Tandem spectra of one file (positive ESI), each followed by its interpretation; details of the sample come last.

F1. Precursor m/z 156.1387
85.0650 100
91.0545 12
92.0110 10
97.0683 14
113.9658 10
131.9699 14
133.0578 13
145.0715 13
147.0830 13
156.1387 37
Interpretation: Ion formula C9H18NO+; adduct and structure open. It comes off at 3.9 min.
Peak formulas, by exact mass: 85.0650 = C5H9O+ (loss of C4H9N); 156.1387 = C9H18NO+ (precursor)

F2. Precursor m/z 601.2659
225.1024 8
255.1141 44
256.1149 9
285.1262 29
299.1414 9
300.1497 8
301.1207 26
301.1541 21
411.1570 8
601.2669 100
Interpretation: Likely formula C33H36N4O7 ([M+H]+, ion C33H37N4O7+). It comes off at 4.0 min.
Peak formulas, by exact mass: 225.1024 = C14H13N2O+; 255.1141 = C15H15N2O2+; 285.1262 = C19H15N3+•; 299.1414 = C20H17N3+•; 300.1497 = C20H18N3+; 301.1207 = C19H15N3O+•; 301.1541 = C17H21N2O3+; 411.1570 = C22H23N2O6+ (loss of C11H14N2O); 601.2669 = C33H37N4O7+ (precursor)

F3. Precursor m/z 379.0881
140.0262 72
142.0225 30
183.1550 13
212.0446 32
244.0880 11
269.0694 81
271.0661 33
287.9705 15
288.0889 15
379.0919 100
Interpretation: Unassigned. It comes off at 4.1 min.

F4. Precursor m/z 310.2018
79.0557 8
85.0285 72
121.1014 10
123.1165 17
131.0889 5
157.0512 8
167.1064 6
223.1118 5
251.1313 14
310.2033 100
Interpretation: Ion formula C17H28NO4+; adduct and structure open. It comes off at 4.2 min.
Peak formulas, by exact mass: 85.0285 = C4H5O2+; 121.1014 = C9H13+ (loss of C8H15NO4); 123.1165 = C9H15+ (loss of C8H13NO4); 167.1064 = C10H15O2+ (loss of C7H13NO2); 310.2033 = C17H28NO4+ (precursor)

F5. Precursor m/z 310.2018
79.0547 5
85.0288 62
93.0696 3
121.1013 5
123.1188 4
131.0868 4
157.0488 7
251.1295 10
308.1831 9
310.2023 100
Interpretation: acylcarnitine; CAR 10:3; C17H27NO4; [M+H]+. It comes off at 4.2 min.
Peak formulas, by exact mass: 79.0547 = C6H7+; 85.0288 = C4H5O2+; 93.0696 = C7H9+; 121.1013 = C9H13+ (loss of C8H15NO4); 131.0868 = C10H11+ (loss of C7H17NO4); 251.1295 = C14H19O4+ (loss of C3H9N); 310.2023 = C17H28NO4+ (precursor)

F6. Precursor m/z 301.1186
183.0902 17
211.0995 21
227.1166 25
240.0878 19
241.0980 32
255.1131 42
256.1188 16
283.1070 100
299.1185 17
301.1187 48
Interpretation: Ion formula C16H17N2O4+; adduct and structure open. It comes off at 4.2 min.
Peak formulas, by exact mass: 183.0902 = C9H13NO3+•; 211.0995 = C14H13NO+•; 241.0980 = C14H13N2O2+ (loss of C2H4O2); 255.1131 = C15H15N2O2+ (loss of CH2O2); 283.1070 = C16H15N2O3+ (loss of H2O); 301.1187 = C16H17N2O4+ (precursor)

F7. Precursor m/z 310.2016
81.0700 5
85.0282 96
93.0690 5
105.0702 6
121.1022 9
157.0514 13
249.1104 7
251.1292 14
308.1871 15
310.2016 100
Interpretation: Level 3: CAR 10:3 | C17H27NO4 | [M+H]+. The chain is known only by its carbons and double bonds. It comes off at 4.2 min.
Peak formulas, by exact mass: 81.0700 = C6H9+; 85.0282 = C4H5O2+; 105.0702 = C8H9+; 121.1022 = C9H13+ (loss of C8H15NO4); 251.1292 = C14H19O4+ (loss of C3H9N); 310.2016 = C17H28NO4+ (precursor)

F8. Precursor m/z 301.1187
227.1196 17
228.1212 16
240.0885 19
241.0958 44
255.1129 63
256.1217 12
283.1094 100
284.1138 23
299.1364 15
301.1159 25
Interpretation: Ion formula C16H17N2O4+; adduct and structure open. It comes off at 4.2 min.
Peak formulas, by exact mass: 255.1129 = C15H15N2O2+ (loss of CH2O2); 256.1217 = C15H16N2O2+•; 283.1094 = C16H15N2O3+ (loss of H2O); 301.1159 = C16H17N2O4+ (precursor)

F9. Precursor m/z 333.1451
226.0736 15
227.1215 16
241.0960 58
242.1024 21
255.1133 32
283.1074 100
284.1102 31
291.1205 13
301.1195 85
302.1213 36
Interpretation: Likely formula C17H20N2O5 ([M+H]+, ion C17H21N2O5+). It comes off at 4.2 min.
Peak formulas, by exact mass: 226.0736 = C13H10N2O2+•; 241.0960 = C11H15NO5+•; 242.1024 = C11H16NO5+ (loss of C6H5N); 255.1133 = C15H15N2O2+ (loss of C2H6O3); 283.1074 = C16H15N2O3+ (loss of CH6O2); 301.1195 = C16H17N2O4+ (loss of CH4O)

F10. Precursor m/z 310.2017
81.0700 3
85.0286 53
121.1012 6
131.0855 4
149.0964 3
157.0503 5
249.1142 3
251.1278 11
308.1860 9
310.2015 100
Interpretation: acylcarnitine; CAR 10:3; C17H27NO4; [M+H]+. It comes off at 4.2 min.
Peak formulas, by exact mass: 81.0700 = C6H9+; 85.0286 = C4H5O2+; 121.1012 = C9H13+ (loss of C8H15NO4); 131.0855 = C10H11+ (loss of C7H17NO4); 149.0964 = C10H13O+ (loss of C7H15NO3); 157.0503 = C7H9O4+ (loss of C10H19N); 251.1278 = C14H19O4+ (loss of C3H9N); 310.2015 = C17H28NO4+ (precursor)

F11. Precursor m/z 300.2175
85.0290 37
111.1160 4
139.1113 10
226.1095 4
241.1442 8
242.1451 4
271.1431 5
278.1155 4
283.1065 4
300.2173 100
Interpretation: Ion formula C16H30NO4+; adduct and structure open. It comes off at 4.3 min.
Peak formulas, by exact mass: 85.0290 = C4H5O2+; 139.1113 = C9H15O+ (loss of C7H15NO3); 241.1442 = C13H21O4+ (loss of C3H9N); 300.2173 = C16H30NO4+ (precursor)

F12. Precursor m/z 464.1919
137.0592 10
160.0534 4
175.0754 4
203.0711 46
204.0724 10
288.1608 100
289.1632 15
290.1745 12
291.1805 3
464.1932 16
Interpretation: Likely formula C23H29NO9 ([M+H]+, ion C23H30NO9+). It comes off at 4.3 min.
Peak formulas, by exact mass: 137.0592 = C8H9O2+; 203.0711 = C12H11O3+; 288.1608 = C17H22NO3+ (loss of C6H8O6); 290.1745 = C17H24NO3+ (loss of C6H6O6); 464.1932 = C23H30NO9+ (precursor)
Ranked candidates for C23H29NO9 [M+H]+: COc1cc(C=CC=CC(=O)N2CCCCC2)ccc1OC1OC(C(=O)O)C(O)C(O)C1O (in silico) (0.20); not listed (0.80)

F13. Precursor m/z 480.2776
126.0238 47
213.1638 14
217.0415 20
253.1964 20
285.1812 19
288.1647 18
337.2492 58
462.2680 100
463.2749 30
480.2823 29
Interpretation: Ion formula C26H42NO5S+; adduct and structure open. It comes off at 4.4 min.
Peak formulas, by exact mass: 213.1638 = C16H21+; 217.0415 = C8H11NO4S+•; 253.1964 = C19H25+; 288.1647 = C14H26NO3S+ (loss of C12H16O2); 462.2680 = C26H40NO4S+ (loss of H2O); 463.2749 = C26H41NO4S+•; 480.2823 = C26H42NO5S+ (precursor)

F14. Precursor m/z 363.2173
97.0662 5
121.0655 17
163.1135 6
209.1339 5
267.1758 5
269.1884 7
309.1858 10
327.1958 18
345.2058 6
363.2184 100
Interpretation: C21H30O5, [M+H]+: Hydrocortisone or an isomer (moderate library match). CC12CCC(=O)C=C1CCC1C2C(O)CC2(C)C1CCC2(O)C(=O)CO. It comes off at 4.5 min.
Peak formulas, by exact mass: 121.0655 = C8H9O+; 267.1758 = C19H23O+ (loss of C2H8O4); 309.1858 = C21H25O2+ (loss of 3 H2O); 327.1958 = C21H27O3+ (loss of 2 H2O); 345.2058 = C21H29O4+ (loss of H2O); 363.2184 = C21H31O5+ (precursor)

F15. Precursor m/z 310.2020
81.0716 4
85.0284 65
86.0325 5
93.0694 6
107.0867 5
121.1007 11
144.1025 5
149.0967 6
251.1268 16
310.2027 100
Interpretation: Fragments are those of a acylcarnitine. Mass fits CAR 10:3, C17H27NO4, as [M+H]+. It comes off at 4.5 min.
Peak formulas, by exact mass: 85.0284 = C4H5O2+; 93.0694 = C7H9+; 107.0867 = C8H11+; 121.1007 = C9H13+ (loss of C8H15NO4); 144.1025 = C7H14NO2+ (loss of C10H14O2); 149.0967 = C10H13O+ (loss of C7H15NO3); 310.2027 = C17H28NO4+ (precursor)

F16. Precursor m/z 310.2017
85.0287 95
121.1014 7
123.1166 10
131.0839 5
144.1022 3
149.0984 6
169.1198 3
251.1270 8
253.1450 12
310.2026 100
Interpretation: acylcarnitine; CAR 10:3; C17H27NO4; [M+H]+. It comes off at 4.6 min.
Peak formulas, by exact mass: 85.0287 = C4H5O2+; 121.1014 = C9H13+ (loss of C8H15NO4); 123.1166 = C9H15+ (loss of C8H13NO4); 253.1450 = C14H21O4+ (loss of C3H7N); 310.2026 = C17H28NO4+ (precursor)

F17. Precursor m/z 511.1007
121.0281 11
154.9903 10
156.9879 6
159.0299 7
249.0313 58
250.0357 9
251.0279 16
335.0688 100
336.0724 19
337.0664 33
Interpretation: Likely formula C23H23ClO11 ([M+H]+, ion C23H24ClO11+). It comes off at 4.6 min.
Peak formulas, by exact mass: 121.0281 = C7H5O2+; 154.9903 = C7H4ClO2+; 159.0299 = C6H7O5+; 249.0313 = C13H10ClO3+; 335.0688 = C17H16ClO5+ (loss of C6H8O6)

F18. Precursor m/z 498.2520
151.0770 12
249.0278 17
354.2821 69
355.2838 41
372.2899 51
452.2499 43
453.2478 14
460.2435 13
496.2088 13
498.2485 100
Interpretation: No confident match or formula. It comes off at 4.6 min.

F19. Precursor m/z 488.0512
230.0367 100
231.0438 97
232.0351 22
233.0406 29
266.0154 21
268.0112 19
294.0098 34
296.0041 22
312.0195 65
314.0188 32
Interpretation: Likely formula C20H19Cl2NO9 ([M+H]+, ion C20H20Cl2NO9+). It comes off at 4.7 min.
Peak formulas, by exact mass: 230.0367 = C13H9ClNO+; 294.0098 = C14H10Cl2NO2+ (loss of C6H10O7); 312.0195 = C14H12Cl2NO3+ (loss of C6H8O6); 314.0188 = C10H14Cl2NO6+ (loss of C10H6O3)

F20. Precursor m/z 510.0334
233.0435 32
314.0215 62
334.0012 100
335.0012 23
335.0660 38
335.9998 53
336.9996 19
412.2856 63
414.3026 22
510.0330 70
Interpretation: Likely formula C20H19Cl2NO9 ([M+Na]+, ion C20H19Cl2NNaO9+). Another ion of the same compound would help confirm this. It comes off at 4.7 min.
Peak formulas, by exact mass: 314.0215 = C16H9ClNO4+ (loss of C4H10ClNaO5); 334.0012 = C14H11Cl2NNaO3+ (loss of C6H8O6); 335.0660 = C15H17ClNaO5+ (loss of C5H2ClNO4); 335.9998 = C19H8Cl2NO+ (loss of CH11NaO8); 510.0330 = C20H19Cl2NNaO9+ (precursor)

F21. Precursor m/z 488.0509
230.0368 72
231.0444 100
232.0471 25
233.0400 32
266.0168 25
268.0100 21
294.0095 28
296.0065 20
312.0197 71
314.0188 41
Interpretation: Likely formula C20H19Cl2NO9 ([M+H]+, ion C20H20Cl2NO9+). It comes off at 4.7 min.
Peak formulas, by exact mass: 230.0368 = C13H9ClNO+; 268.0100 = C10H6NO8+; 294.0095 = C14H10Cl2NO2+ (loss of C6H10O7); 312.0197 = C14H12Cl2NO3+ (loss of C6H8O6); 314.0188 = C10H14Cl2NO6+ (loss of C10H6O3)

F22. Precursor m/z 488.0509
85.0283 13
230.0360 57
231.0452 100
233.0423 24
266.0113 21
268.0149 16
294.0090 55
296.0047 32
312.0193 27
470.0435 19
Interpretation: Likely formula C20H19Cl2NO9 ([M+H]+, ion C20H20Cl2NO9+). It comes off at 4.7 min.
Peak formulas, by exact mass: 85.0283 = C4H5O2+; 233.0423 = C6H14ClO7+; 266.0113 = C10H12Cl2O4+•; 268.0149 = C9H12Cl2NO4+; 294.0090 = C14H10Cl2NO2+ (loss of C6H10O7); 312.0193 = C14H12Cl2NO3+ (loss of C6H8O6); 470.0435 = C20H18Cl2NO8+ (loss of H2O)

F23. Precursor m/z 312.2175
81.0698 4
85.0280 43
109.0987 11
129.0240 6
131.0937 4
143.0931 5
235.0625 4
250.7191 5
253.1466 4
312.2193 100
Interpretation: Ion formula C17H30NO4+; adduct and structure open. It comes off at 4.8 min.
Peak formulas, by exact mass: 81.0698 = C6H9+; 85.0280 = C4H5O2+; 312.2193 = C17H30NO4+ (precursor)

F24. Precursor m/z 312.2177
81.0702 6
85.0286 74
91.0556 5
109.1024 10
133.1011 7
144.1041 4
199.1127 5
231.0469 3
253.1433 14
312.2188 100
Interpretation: Ion formula C17H30NO4+; adduct and structure open. It comes off at 4.8 min.
Peak formulas, by exact mass: 81.0702 = C6H9+; 85.0286 = C4H5O2+; 133.1011 = C10H13+ (loss of C7H17NO4); 199.1127 = C14H15O+ (loss of C3H15NO3); 253.1433 = C14H21O4+ (loss of C3H9N); 312.2188 = C17H30NO4+ (precursor)

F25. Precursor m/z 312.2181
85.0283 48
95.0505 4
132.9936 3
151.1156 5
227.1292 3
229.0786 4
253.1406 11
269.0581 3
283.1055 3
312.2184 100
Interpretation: Ion formula C17H30NO4+; adduct and structure open. It comes off at 4.9 min.
Peak formulas, by exact mass: 85.0283 = C4H5O2+; 227.1292 = C12H19O4+ (loss of C5H11N); 312.2184 = C17H30NO4+ (precursor)

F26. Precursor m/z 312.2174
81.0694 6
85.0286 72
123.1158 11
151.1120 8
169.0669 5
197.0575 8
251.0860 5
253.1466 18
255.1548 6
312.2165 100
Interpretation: Ion formula C17H30NO4+; adduct and structure open. It comes off at 4.9 min.
Peak formulas, by exact mass: 81.0694 = C6H9+; 85.0286 = C4H5O2+; 151.1120 = C10H15O+ (loss of C7H15NO3); 312.2165 = C17H30NO4+ (precursor)

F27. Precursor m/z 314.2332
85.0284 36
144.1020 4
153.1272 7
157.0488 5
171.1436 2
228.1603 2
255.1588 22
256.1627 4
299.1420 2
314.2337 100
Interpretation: acylcarnitine; CAR 10:1; C17H31NO4; [M+H]+. The chain is known only by its carbons and double bonds. It comes off at 5.0 min.
Peak formulas, by exact mass: 85.0284 = C4H5O2+; 144.1020 = C7H14NO2+ (loss of C10H18O2); 153.1272 = C10H17O+ (loss of C7H15NO3); 228.1603 = C12H22NO3+ (loss of C5H10O); 255.1588 = C14H23O4+ (loss of C3H9N); 314.2337 = C17H32NO4+ (precursor)

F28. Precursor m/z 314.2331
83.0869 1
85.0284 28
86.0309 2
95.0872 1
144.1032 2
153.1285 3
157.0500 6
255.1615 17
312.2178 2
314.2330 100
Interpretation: Fragments are those of a acylcarnitine. Mass fits CAR 10:1, C17H31NO4, as [M+H]+. It comes off at 5.0 min.
Peak formulas, by exact mass: 85.0284 = C4H5O2+; 153.1285 = C10H17O+ (loss of C7H15NO3); 157.0500 = C7H9O4+ (loss of C10H23N); 314.2330 = C17H32NO4+ (precursor)

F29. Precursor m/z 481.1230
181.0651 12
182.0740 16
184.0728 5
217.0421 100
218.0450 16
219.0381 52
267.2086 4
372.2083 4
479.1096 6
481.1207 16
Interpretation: Not annotated. It comes off at 5.0 min.

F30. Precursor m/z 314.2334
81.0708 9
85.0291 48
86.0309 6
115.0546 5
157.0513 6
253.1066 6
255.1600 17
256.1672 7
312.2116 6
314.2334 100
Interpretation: [M+H]+ of CAR 10:1, C17H31NO4 (rule-based lipid annotation). It comes off at 5.0 min.
Peak formulas, by exact mass: 81.0708 = C6H9+; 85.0291 = C4H5O2+; 115.0546 = C9H7+ (loss of C8H25NO4); 255.1600 = C14H23O4+ (loss of C3H9N); 314.2334 = C17H32NO4+ (precursor)

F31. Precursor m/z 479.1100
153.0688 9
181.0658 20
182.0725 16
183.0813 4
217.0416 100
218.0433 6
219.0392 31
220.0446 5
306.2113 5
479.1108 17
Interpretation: No annotation. It comes off at 5.1 min.

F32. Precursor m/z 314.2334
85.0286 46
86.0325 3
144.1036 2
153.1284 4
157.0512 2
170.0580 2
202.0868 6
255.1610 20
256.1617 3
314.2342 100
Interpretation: CAR 10:1, C17H31NO4, [M+H]+; acylcarnitine by its class-specific fragments. It comes off at 5.1 min.
Peak formulas, by exact mass: 85.0286 = C4H5O2+; 153.1284 = C10H17O+ (loss of C7H15NO3); 314.2342 = C17H32NO4+ (precursor)

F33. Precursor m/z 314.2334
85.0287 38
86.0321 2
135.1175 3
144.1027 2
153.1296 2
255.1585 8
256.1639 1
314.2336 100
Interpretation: acylcarnitine; CAR 10:1; C17H31NO4; [M+H]+. The chain is known only by its carbons and double bonds. It comes off at 5.2 min.
Peak formulas, by exact mass: 85.0287 = C4H5O2+; 135.1175 = C10H15+ (loss of C7H17NO4); 144.1027 = C7H14NO2+ (loss of C10H18O2); 255.1585 = C14H23O4+ (loss of C3H9N); 314.2336 = C17H32NO4+ (precursor)

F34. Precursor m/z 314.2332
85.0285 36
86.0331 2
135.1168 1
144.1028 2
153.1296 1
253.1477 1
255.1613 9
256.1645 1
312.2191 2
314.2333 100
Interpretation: [M+H]+ of CAR 10:1, C17H31NO4 (rule-based lipid annotation). It comes off at 5.2 min.
Peak formulas, by exact mass: 85.0285 = C4H5O2+; 144.1028 = C7H14NO2+ (loss of C10H18O2); 314.2333 = C17H32NO4+ (precursor)

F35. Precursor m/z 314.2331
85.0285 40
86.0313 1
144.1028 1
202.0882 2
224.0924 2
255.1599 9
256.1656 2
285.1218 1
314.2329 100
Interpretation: Fragments are those of a acylcarnitine. Mass fits CAR 10:1, C17H31NO4, as [M+H]+. Double-bond position and branching are not determined. It comes off at 5.3 min.
Peak formulas, by exact mass: 85.0285 = C4H5O2+; 255.1599 = C14H23O4+ (loss of C3H9N); 314.2329 = C17H32NO4+ (precursor)

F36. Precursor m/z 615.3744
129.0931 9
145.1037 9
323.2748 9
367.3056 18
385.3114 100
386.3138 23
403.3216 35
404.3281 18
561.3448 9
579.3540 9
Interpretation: Likely formula C32H54O11 ([M+H]+, ion C32H55O11+). It comes off at 5.4 min.
Peak formulas, by exact mass: 323.2748 = C24H35+; 385.3114 = C26H41O2+; 403.3216 = C26H43O3+; 404.3281 = C26H44O3+•; 561.3448 = C32H49O8+ (loss of 3 H2O); 579.3540 = C32H51O9+ (loss of 2 H2O)

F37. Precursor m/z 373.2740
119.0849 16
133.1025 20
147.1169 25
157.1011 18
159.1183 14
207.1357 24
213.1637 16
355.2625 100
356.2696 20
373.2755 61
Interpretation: Ion formula C24H37O3+; adduct and structure open. It comes off at 5.5 min.
Peak formulas, by exact mass: 119.0849 = C9H11+; 147.1169 = C11H15+; 157.1011 = C12H13+; 213.1637 = C16H21+ (loss of C8H16O3); 355.2625 = C24H35O2+ (loss of H2O); 373.2755 = C24H37O3+ (precursor)

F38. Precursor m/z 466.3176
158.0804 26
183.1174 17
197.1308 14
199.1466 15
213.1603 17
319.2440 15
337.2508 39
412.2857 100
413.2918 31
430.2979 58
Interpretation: Ion formula C26H44NO6+; adduct and structure open. It comes off at 5.5 min.
Peak formulas, by exact mass: 183.1174 = C14H15+; 319.2440 = C24H31+ (loss of C2H13NO6); 412.2857 = C26H38NO3+ (loss of 3 H2O); 430.2979 = C26H40NO4+ (loss of 2 H2O)

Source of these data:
Species: Homo sapiens
Mass spectrometer: maXis 4G
Preparation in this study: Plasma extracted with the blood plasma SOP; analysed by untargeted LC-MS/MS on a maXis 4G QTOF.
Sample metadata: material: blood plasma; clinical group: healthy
Title: Nobel twin study blood plasma
Keywords: blood, serum, twins, NAFLD, Cirrhosis
